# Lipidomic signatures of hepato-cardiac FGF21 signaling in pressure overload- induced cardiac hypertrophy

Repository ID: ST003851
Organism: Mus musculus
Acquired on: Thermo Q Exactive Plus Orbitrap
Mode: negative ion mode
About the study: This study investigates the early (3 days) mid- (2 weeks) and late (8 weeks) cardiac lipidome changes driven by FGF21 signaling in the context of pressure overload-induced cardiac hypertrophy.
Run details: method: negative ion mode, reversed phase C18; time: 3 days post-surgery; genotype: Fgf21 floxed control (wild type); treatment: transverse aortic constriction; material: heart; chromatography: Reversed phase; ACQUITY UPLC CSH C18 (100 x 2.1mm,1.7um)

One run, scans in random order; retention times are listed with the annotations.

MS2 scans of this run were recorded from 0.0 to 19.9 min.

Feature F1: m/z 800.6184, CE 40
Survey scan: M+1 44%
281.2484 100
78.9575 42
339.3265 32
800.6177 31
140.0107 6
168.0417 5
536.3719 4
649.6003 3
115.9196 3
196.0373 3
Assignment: Lipid: PE 18:1_22:0 (C45H88NO8P, [M-H]-). Retention 14.29 min.

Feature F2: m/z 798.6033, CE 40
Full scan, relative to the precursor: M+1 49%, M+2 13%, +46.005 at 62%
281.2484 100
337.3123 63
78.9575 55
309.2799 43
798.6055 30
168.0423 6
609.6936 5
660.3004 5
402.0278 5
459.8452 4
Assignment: Main product ions: 309.2799 C20H37O2-, 281.2484 C18H33O2-, 168.0423 C4H11NO4P-. Likely formula C45H86NO8P ([M-H]-, ion C45H85NO8P-). Class: Glycerophospholipids. (p = 0.98). Retention 13.70 min.

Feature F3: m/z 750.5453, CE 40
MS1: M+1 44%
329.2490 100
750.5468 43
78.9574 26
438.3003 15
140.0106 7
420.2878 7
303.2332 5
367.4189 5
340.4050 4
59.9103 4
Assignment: Lipid PE O-38:5 (C43H78NO7P, [M-H]-); chains and positions are not fixed. (p = 0.96). Retention 9.10 min.

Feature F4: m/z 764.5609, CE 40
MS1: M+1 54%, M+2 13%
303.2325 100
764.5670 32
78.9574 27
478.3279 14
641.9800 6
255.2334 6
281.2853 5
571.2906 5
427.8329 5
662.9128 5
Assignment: Likely formula C44H80NO7P ([M-H]-, ion C44H79NO7P-). Class: Glycerophospholipids. (p = 0.96). Retention 13.09 min.

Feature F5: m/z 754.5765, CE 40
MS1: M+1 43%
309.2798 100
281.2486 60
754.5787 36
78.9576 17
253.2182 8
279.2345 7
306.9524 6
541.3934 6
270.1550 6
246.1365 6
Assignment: Likely formula C43H82NO7P ([M-H]-, ion C43H81NO7P-). Class: Glycerophospholipids. (p = 0.94). Retention 13.43 min.

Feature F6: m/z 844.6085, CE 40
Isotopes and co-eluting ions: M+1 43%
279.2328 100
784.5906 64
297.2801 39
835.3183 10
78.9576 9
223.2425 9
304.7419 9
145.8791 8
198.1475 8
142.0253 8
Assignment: Main product ions: 297.2801 C19H37O2-, 279.2328 C18H31O2-, 223.2425 C16H31-. Likely formula C45H86NO8P ([M+HCOO]-, ion C46H87NO10P-). Class: Glycerophospholipids. (p = 0.95). Retention 11.38 min.

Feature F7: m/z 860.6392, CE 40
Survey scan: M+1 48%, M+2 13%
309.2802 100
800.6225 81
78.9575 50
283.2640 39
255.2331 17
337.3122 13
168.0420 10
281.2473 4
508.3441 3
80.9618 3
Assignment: Likely formula C46H90NO8P ([M+HCOO]-, ion C47H91NO10P-). Class: Glycerophospholipids. (p = 0.93). Retention 13.50 min.

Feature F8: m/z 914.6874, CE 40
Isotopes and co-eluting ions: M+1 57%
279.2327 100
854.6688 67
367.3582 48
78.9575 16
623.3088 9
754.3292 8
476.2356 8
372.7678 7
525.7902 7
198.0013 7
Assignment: Peaks explained: 367.3582 C24H47O2-, 279.2327 C18H31O2-. Likely formula C50H96NO8P ([M+HCOO]-, ion C51H97NO10P-). Class: Glycerophospholipids. (p = 0.95). Retention 14.34 min.

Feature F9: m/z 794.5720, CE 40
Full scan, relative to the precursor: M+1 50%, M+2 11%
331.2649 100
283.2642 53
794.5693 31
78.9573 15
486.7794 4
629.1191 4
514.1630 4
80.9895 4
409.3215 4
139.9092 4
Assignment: Likely formula C45H82NO8P ([M-H]-, ion C45H81NO8P-). Class: Glycerophospholipids. (p = 0.98). Retention 12.26 min.
